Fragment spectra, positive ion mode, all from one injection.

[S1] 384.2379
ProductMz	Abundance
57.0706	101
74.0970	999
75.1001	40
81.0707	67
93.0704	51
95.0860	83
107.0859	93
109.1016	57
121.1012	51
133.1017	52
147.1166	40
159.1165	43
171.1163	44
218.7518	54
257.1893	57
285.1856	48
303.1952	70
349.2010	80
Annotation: The ion is C20H34NO6+. Elutes at 6.1 min.
Fragment ions: 57.0706 C4H9+; 81.0707 C6H9+; 93.0704 C7H9+; 95.0860 C7H11+; 107.0859 C8H11+; 109.1016 C8H13+; 285.1856 C19H25O2+ (CH9NO4 lost); 303.1952 C19H27O3+ (CH7NO3 lost); 349.2010 C20H29O5+ (H2O + NH3 lost)

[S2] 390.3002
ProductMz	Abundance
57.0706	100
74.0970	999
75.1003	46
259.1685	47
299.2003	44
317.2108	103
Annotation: The ion is C24H40NO3+. Elutes at 6.2 min.
Fragment ions: 57.0706 C4H9+; 317.2108 C20H29O3+ (C4H11N lost)

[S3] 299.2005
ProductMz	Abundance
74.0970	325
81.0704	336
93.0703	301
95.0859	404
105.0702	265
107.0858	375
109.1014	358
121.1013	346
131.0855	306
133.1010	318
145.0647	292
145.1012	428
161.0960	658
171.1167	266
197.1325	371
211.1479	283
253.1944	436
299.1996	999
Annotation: The ion is C20H27O2+. Elutes at 6.1 min.
Fragment ions: 81.0704 C6H9+; 93.0703 C7H9+; 95.0859 C7H11+; 105.0702 C8H9+; 107.0858 C8H11+; 109.1014 C8H13+; 145.0647 C10H9O+; 161.0960 C11H13O+; 197.1325 C15H17+; 211.1479 C16H19+ (C4H8O2 lost); 299.1996 C20H27O2+ (precursor)

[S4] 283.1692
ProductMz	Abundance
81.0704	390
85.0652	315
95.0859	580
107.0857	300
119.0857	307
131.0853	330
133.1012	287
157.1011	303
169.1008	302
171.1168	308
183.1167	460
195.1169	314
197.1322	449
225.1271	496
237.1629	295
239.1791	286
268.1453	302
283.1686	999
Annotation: Tentative composition C19H23O2+. Possibly formed in the source. Elutes at 6.1 min.
Fragment ions: 81.0704 C6H9+; 85.0652 C5H9O+; 95.0859 C7H11+; 107.0857 C8H11+; 119.0857 C9H11+; 169.1008 C13H13+; 183.1167 C14H15+; 195.1169 C15H15+ (C4H8O2 lost); 197.1322 C15H17+ (C4H6O2 lost); 225.1271 C16H17O+ (C3H6O lost); 239.1791 C18H23+ (CO2 lost); 268.1453 C18H20O2+•; 283.1686 C19H23O2+ (precursor)

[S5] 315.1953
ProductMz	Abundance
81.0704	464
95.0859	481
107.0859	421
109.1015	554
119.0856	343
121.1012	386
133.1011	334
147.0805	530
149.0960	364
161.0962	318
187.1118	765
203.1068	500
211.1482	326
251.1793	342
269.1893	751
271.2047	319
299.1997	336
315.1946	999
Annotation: The ion is C20H27O3+. Elutes at 6.1 min.
Chance of each structure: CC(C)(O)c1ccc2c(c1)C(O)CC1C(C)(C(=O)O)CCCC21C as [M+H-H2O]+ (0.07); CC(C)c1ccc2c(c1)C(OO)CC1C(C)(C(=O)O)CCCC21C as [M+H-H2O]+ (0.05); CC(C)c1ccc2c(c1)C(=O)CC1C(C)(C(=O)O)CCCC21C as [M+H]+ (0.05); not listed (0.83)
Fragment ions: 81.0704 C6H9+; 95.0859 C7H11+; 107.0859 C8H11+; 109.1015 C8H13+; 119.0856 C9H11+; 149.0960 C10H13O+; 161.0962 C11H13O+; 187.1118 C13H15O+; 203.1068 C13H15O2+; 211.1482 C16H19+; 251.1793 C19H23+ (CH2O2 + H2O lost); 315.1946 C20H27O3+ (precursor)

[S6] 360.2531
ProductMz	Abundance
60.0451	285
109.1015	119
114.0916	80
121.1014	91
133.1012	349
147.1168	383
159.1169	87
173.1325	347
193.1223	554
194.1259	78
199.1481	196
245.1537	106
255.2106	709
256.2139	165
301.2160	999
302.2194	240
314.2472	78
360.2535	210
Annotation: C22H34NO3+; most likely C22H33NO3 as [M+H]+. No structure assigned. Class: Prenol lipids. Elutes at 6.2 min.
Fragment ions: 60.0451 C2H6NO+; 109.1015 C8H13+; 114.0916 C6H12NO+; 193.1223 C12H17O2+; 199.1481 C15H19+; 245.1537 C16H21O2+; 255.2106 C19H27+; 301.2160 C20H29O2+ (C2H5NO lost); 360.2535 C22H34NO3+ (precursor)

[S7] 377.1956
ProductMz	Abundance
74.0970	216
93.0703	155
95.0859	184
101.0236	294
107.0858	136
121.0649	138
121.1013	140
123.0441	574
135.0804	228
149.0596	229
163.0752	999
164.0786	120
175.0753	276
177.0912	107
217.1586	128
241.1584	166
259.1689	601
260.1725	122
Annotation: C21H29O6+; most likely C21H28O6 as [M+H]+. No structure assigned. Elutes at 6.2 min.
Chance of each structure for C21H28O6 [M+H]+: CC1(COC(=O)CCC(=O)O)CCCC2(C)C3CCC(=O)C=C3C(=O)CC12 (0.21); not listed (0.79)
Fragment ions: 93.0703 C7H9+; 95.0859 C7H11+; 101.0236 C4H5O3+; 107.0858 C8H11+; 121.0649 C8H9O+; 123.0441 C7H7O2+; 135.0804 C9H11O+; 149.0596 C9H9O2+; 163.0752 C10H11O2+; 175.0753 C11H11O2+; 177.0912 C11H13O2+; 217.1586 C15H21O+; 241.1584 C17H21O+; 259.1689 C17H23O2+

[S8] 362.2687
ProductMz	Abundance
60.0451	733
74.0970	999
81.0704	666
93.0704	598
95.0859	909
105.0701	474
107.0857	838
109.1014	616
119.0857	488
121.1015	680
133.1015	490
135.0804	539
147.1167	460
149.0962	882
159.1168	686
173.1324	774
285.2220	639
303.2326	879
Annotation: The ion is C22H36NO3+. Elutes at 6.2 min.
Fragment ions: 60.0451 C2H6NO+; 74.0970 C4H12N+; 81.0704 C6H9+; 93.0704 C7H9+; 95.0859 C7H11+; 105.0701 C8H9+; 107.0857 C8H11+; 109.1014 C8H13+; 119.0857 C9H11+; 135.0804 C9H11O+; 149.0962 C10H13O+; 285.2220 C20H29O+ (C2H7NO2 lost); 303.2326 C20H31O2+ (C2H5NO lost)

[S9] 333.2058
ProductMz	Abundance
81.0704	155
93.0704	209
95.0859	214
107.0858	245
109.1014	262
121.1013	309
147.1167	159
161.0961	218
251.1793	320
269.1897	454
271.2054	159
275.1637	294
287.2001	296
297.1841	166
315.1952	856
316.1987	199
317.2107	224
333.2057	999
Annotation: The ion is C20H29O4+. Elutes at 6.1 min.
Fragment ions: 81.0704 C6H9+; 93.0704 C7H9+; 95.0859 C7H11+; 107.0858 C8H11+; 109.1014 C8H13+; 161.0961 C11H13O+; 251.1793 C19H23+ (CH6O4 lost); 269.1897 C19H25O+ (CH2O2 + H2O lost); 271.2054 C19H27O+ (CH2O3 lost); 275.1637 C17H23O3+ (C3H6O lost); 287.2001 C19H27O2+ (CH2O2 lost); 315.1952 C20H27O3+ (H2O lost); 333.2057 C20H29O4+ (precursor)

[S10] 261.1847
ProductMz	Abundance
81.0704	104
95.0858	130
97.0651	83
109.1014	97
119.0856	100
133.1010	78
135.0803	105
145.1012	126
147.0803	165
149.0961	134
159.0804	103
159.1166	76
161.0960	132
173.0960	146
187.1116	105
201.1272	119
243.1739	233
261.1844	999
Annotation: C17H25O2+; most likely C17H24O2 as [M+H]+. No structure assigned. Elutes at 5.9 min.
Fragment ions: 81.0704 C6H9+; 95.0858 C7H11+; 97.0651 C6H9O+; 109.1014 C8H13+; 119.0856 C9H11+; 135.0803 C9H11O+; 149.0961 C10H13O+; 159.0804 C11H11O+; 161.0960 C11H13O+; 173.0960 C12H13O+ (C5H12O lost); 187.1116 C13H15O+ (C4H10O lost); 201.1272 C14H17O+ (C3H8O lost); 243.1739 C17H23O+ (H2O lost); 261.1844 C17H25O2+ (precursor)

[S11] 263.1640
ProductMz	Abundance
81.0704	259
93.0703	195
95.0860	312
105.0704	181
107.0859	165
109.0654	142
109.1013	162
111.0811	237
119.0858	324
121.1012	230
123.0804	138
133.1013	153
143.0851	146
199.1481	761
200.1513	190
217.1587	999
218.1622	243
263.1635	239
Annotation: C16H23O3+; most likely C16H22O3 as [M+H]+. No structure assigned. Elutes at 6.2 min.
Fragment ions: 81.0704 C6H9+; 93.0703 C7H9+; 95.0860 C7H11+; 105.0704 C8H9+; 107.0859 C8H11+; 109.0654 C7H9O+; 109.1013 C8H13+; 111.0811 C7H11O+; 119.0858 C9H11+; 123.0804 C8H11O+; 143.0851 C11H11+; 199.1481 C15H19+ (CH2O2 + H2O lost); 217.1587 C15H21O+ (CH2O2 lost); 263.1635 C16H23O3+ (precursor)

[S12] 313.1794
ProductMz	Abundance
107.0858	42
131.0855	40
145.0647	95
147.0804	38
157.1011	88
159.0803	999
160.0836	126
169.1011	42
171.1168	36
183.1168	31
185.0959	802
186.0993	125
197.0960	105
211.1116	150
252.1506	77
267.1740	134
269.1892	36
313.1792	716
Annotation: The ion is C20H25O3+. Class: Prenol lipids. Elutes at 6.0 min.
Fragment ions: 107.0858 C8H11+; 145.0647 C10H9O+; 159.0803 C11H11O+; 169.1011 C13H13+; 185.0959 C13H13O+; 197.0960 C14H13O+; 211.1116 C15H15O+; 267.1740 C19H23O+ (CH2O2 lost); 313.1792 C20H25O3+ (precursor)

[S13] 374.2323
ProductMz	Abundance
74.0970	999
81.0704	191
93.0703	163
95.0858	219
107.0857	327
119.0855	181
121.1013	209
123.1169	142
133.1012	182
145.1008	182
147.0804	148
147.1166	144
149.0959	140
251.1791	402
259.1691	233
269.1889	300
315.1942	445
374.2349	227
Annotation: The ion is C22H32NO4+. Elutes at 5.9 min.
Fragment ions: 74.0970 C4H12N+; 81.0704 C6H9+; 93.0703 C7H9+; 95.0858 C7H11+; 107.0857 C8H11+; 119.0855 C9H11+; 149.0959 C10H13O+; 251.1791 C19H23+; 259.1691 C17H23O2+; 374.2349 C22H32NO4+ (precursor)

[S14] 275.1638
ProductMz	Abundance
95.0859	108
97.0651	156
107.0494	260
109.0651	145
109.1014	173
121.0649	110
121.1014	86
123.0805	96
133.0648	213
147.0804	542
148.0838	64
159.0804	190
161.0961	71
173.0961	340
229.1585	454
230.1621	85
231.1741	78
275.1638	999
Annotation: C17H23O3+; most likely C17H22O3 as [M+H]+. No structure assigned. Class: Prenol lipids. Elutes at 6.0 min.
Chance of each structure for C17H22O3 [M+H]+: Podocarpic acid, CC1(C(=O)O)CCCC2(C)c3cc(O)ccc3CCC12 (0.30); CC1(C(=O)O)CCCC2(C)C3C=CC(=O)C=C3CCC12 (in silico) (0.03); not listed (0.67)
Fragment ions: 95.0859 C7H11+; 97.0651 C6H9O+; 107.0494 C7H7O+; 109.0651 C7H9O+; 109.1014 C8H13+; 121.0649 C8H9O+; 123.0805 C8H11O+; 133.0648 C9H9O+; 159.0804 C11H11O+; 161.0961 C11H13O+; 173.0961 C12H13O+; 229.1585 C16H21O+ (CH2O2 lost); 231.1741 C16H23O+ (CO2 lost); 275.1638 C17H23O3+ (precursor)

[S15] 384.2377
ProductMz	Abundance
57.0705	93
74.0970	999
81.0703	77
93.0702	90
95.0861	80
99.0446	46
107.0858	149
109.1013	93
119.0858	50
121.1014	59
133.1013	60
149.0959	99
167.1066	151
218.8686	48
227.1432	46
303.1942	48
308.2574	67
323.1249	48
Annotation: The ion is C20H34NO6+. Elutes at 6.0 min.
Fragment ions: 57.0705 C4H9+; 81.0703 C6H9+; 93.0702 C7H9+; 95.0861 C7H11+; 99.0446 C5H7O2+; 107.0858 C8H11+; 109.1013 C8H13+; 119.0858 C9H11+; 149.0959 C10H13O+; 167.1066 C10H15O2+

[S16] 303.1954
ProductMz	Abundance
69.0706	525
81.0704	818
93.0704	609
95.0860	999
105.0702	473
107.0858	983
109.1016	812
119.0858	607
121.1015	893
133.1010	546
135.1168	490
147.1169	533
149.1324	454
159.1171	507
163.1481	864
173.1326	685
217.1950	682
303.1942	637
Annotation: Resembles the [M+H-2H2O]+ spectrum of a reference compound (CC1CCC2(CO)C(C(=O)O)=CCCC2C1(C)CCC(CO)CCO, m/z 319.2268); the precursor differs by -CH4. That gives C19H27O3+. The scaffold is a hypothesis. Elutes at 6.2 min.
Fragment ions: 69.0706 C5H9+; 81.0704 C6H9+; 93.0704 C7H9+; 95.0860 C7H11+; 105.0702 C8H9+; 107.0858 C8H11+; 109.1016 C8H13+; 119.0858 C9H11+; 149.1324 C11H17+; 303.1942 C19H27O3+ (precursor)

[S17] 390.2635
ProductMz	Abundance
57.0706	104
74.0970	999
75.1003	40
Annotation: The ion is C23H36NO4+. Elutes at 6.0 min.
Fragment ions: 57.0706 C4H9+; 74.0970 C4H12N+

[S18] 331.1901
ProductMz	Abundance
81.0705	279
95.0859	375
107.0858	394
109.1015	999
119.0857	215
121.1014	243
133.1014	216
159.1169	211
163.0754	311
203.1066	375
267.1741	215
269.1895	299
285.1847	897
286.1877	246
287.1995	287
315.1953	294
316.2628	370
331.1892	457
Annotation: The ion is C20H27O4+. Elutes at 6.2 min.
Fragment ions: 81.0705 C6H9+; 95.0859 C7H11+; 107.0858 C8H11+; 109.1015 C8H13+; 119.0857 C9H11+; 163.0754 C10H11O2+; 203.1066 C13H15O2+; 267.1741 C19H23O+ (CH2O2 + H2O lost); 269.1895 C19H25O+ (CH2O3 lost); 285.1847 C19H25O2+ (CH2O2 lost); 331.1892 C20H27O4+ (precursor)

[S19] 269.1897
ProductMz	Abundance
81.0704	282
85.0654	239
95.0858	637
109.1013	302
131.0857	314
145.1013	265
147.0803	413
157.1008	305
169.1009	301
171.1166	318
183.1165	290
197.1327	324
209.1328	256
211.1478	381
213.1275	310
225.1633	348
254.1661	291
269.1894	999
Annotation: The ion is C19H25O+. Elutes at 6.0 min.
Fragment ions: 81.0704 C6H9+; 85.0654 C5H9O+; 95.0858 C7H11+; 109.1013 C8H13+; 169.1009 C13H13+; 183.1165 C14H15+ (C5H10O lost); 197.1327 C15H17+ (C4H8O lost); 209.1328 C16H17+ (C3H8O lost); 211.1478 C16H19+ (C3H6O lost); 213.1275 C15H17O+ (C4H8 lost); 225.1633 C17H21+ (C2H4O lost); 254.1661 C18H22O+•; 269.1894 C19H25O+ (precursor)

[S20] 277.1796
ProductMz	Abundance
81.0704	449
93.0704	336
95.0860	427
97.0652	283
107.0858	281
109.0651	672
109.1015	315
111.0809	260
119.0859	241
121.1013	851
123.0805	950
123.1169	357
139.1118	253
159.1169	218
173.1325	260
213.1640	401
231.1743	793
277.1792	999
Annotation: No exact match. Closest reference: Allethrin, C=CCC1=C(C)C(OC(=O)C2C(C=C(C)C)C2(C)C)CC1=O ([M+H]+ 303.1955), shifted by -26.0157 (-C2H2). Ion C17H25O3+, neutral C17H24O3. The link is tentative. Elutes at 6.0 min.
Fragment ions: 81.0704 C6H9+; 93.0704 C7H9+; 95.0860 C7H11+; 97.0652 C6H9O+; 107.0858 C8H11+; 109.0651 C7H9O+; 109.1015 C8H13+; 111.0809 C7H11O+; 119.0859 C9H11+; 123.0805 C8H11O+; 139.1118 C9H15O+; 277.1792 C17H25O3+ (precursor)

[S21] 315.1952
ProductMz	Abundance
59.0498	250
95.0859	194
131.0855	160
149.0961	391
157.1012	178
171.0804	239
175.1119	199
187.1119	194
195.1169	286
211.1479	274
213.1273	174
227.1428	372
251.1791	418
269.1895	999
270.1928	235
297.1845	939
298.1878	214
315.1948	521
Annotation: The ion is C20H27O3+. Class: Prenol lipids. Elutes at 5.9 min.
Chance of each structure for C20H28O4 [M+H-H2O]+: CC(C)(O)c1ccc2c(c1)C(O)CC1C(C)(C(=O)O)CCCC21C (0.16); not listed (0.84)
Fragment ions: 59.0498 C3H7O+; 95.0859 C7H11+; 149.0961 C10H13O+; 171.0804 C12H11O+; 175.1119 C12H15O+; 187.1119 C13H15O+; 195.1169 C15H15+; 211.1479 C16H19+; 213.1273 C15H17O+; 227.1428 C16H19O+ (C4H8O2 lost); 251.1791 C19H23+ (CH2O2 + H2O lost); 269.1895 C19H25O+ (CH2O2 lost); 297.1845 C20H25O2+ (H2O lost); 315.1948 C20H27O3+ (precursor)

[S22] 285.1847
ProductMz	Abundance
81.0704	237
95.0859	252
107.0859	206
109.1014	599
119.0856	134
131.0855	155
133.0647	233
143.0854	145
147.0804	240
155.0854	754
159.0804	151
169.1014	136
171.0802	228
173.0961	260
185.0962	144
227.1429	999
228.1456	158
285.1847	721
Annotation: The ion is C19H25O2+. Elutes at 6.0 min.
Fragment ions: 81.0704 C6H9+; 95.0859 C7H11+; 107.0859 C8H11+; 109.1014 C8H13+; 119.0856 C9H11+; 133.0647 C9H9O+; 143.0854 C11H11+; 155.0854 C12H11+; 159.0804 C11H11O+; 169.1014 C13H13+; 171.0802 C12H11O+; 173.0961 C12H13O+; 185.0962 C13H13O+; 227.1429 C16H19O+ (C3H6O lost); 285.1847 C19H25O2+ (precursor)

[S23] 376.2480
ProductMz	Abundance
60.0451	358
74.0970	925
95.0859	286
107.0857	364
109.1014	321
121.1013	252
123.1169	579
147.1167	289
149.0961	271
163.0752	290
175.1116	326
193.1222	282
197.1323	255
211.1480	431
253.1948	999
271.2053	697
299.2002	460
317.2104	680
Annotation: The ion is C22H34NO4+. Class: Prenol lipids. Elutes at 6.2 min.
Fragment ions: 60.0451 C2H6NO+; 74.0970 C4H12N+; 95.0859 C7H11+; 107.0857 C8H11+; 109.1014 C8H13+; 149.0961 C10H13O+; 163.0752 C10H11O2+; 175.1116 C12H15O+; 193.1222 C12H17O2+; 197.1323 C15H17+; 211.1480 C16H19+; 253.1948 C19H25+; 271.2053 C19H27O+; 299.2002 C20H27O2+ (C2H7NO2 lost)

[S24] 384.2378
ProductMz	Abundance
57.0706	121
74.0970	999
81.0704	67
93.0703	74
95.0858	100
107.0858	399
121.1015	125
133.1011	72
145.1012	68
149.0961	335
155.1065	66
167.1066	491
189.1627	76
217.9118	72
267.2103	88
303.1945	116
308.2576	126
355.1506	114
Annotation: The ion is C20H34NO6+. Elutes at 5.9 min.
Fragment ions: 57.0706 C4H9+; 81.0704 C6H9+; 93.0703 C7H9+; 95.0858 C7H11+; 107.0858 C8H11+; 149.0961 C10H13O+; 155.1065 C9H15O2+; 167.1066 C10H15O2+

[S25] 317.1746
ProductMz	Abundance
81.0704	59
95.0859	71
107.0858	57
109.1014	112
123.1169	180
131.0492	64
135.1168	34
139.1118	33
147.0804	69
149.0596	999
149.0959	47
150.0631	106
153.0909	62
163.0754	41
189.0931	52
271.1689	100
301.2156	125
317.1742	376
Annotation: The ion is C19H25O4+. Elutes at 6.3 min.
Fragment ions: 81.0704 C6H9+; 95.0859 C7H11+; 107.0858 C8H11+; 109.1014 C8H13+; 131.0492 C9H7O+; 149.0596 C9H9O2+; 149.0959 C10H13O+; 153.0909 C9H13O2+; 163.0754 C10H11O2+; 271.1689 C18H23O2+ (CH2O2 lost); 317.1742 C19H25O4+ (precursor)

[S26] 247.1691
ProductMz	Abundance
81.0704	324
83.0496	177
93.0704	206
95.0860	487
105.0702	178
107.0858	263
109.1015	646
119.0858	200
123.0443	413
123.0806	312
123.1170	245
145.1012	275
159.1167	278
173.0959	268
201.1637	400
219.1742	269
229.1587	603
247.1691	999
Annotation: The ion is C16H23O2+. Possibly formed in the source. Elutes at 5.9 min.
Fragment ions: 81.0704 C6H9+; 83.0496 C5H7O+; 93.0704 C7H9+; 95.0860 C7H11+; 105.0702 C8H9+; 107.0858 C8H11+; 109.1015 C8H13+; 119.0858 C9H11+; 123.0443 C7H7O2+; 123.0806 C8H11O+; 173.0959 C12H13O+ (C4H10O lost); 201.1637 C15H21+ (CH2O2 lost); 219.1742 C15H23O+ (CO lost); 229.1587 C16H21O+ (H2O lost); 247.1691 C16H23O2+ (precursor)

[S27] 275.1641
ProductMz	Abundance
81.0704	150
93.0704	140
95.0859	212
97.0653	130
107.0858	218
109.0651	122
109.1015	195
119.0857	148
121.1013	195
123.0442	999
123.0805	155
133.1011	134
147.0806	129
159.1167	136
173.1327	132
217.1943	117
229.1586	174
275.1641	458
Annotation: The ion is C17H23O3+. Elutes at 6.1 min.
Fragment ions: 81.0704 C6H9+; 93.0704 C7H9+; 95.0859 C7H11+; 97.0653 C6H9O+; 107.0858 C8H11+; 109.0651 C7H9O+; 109.1015 C8H13+; 119.0857 C9H11+; 123.0442 C7H7O2+; 123.0805 C8H11O+; 229.1586 C16H21O+ (CH2O2 lost); 275.1641 C17H23O3+ (precursor)

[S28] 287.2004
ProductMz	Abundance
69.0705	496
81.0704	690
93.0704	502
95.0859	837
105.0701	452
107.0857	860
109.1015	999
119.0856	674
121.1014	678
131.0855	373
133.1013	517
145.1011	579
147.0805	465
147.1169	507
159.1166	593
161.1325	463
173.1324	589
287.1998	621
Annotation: The ion is C19H27O2+. Elutes at 6.2 min.
Fragment ions: 69.0705 C5H9+; 81.0704 C6H9+; 93.0704 C7H9+; 95.0859 C7H11+; 105.0701 C8H9+; 107.0857 C8H11+; 109.1015 C8H13+; 119.0856 C9H11+; 161.1325 C12H17+; 287.1998 C19H27O2+ (precursor)

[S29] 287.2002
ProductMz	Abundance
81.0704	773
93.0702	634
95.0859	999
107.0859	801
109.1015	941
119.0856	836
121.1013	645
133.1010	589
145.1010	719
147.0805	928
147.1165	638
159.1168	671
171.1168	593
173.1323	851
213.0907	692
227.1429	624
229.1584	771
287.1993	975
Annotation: The ion is C19H27O2+. Elutes at 5.9 min.
Fragment ions: 81.0704 C6H9+; 93.0702 C7H9+; 95.0859 C7H11+; 107.0859 C8H11+; 109.1015 C8H13+; 119.0856 C9H11+; 227.1429 C16H19O+ (C3H8O lost); 229.1584 C16H21O+ (C3H6O lost); 287.1993 C19H27O2+ (precursor)

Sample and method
Source given for the study: environmental samples
Mass spectrometer: Q Exactive HF
Preparation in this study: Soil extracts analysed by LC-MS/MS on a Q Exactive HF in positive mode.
Setting: forest
Material: forest soil
Method: positive mode LC-MS/MS, Q Exactive HF
Project: Tuebingen Forest Soil Meta-Metabolome
Repository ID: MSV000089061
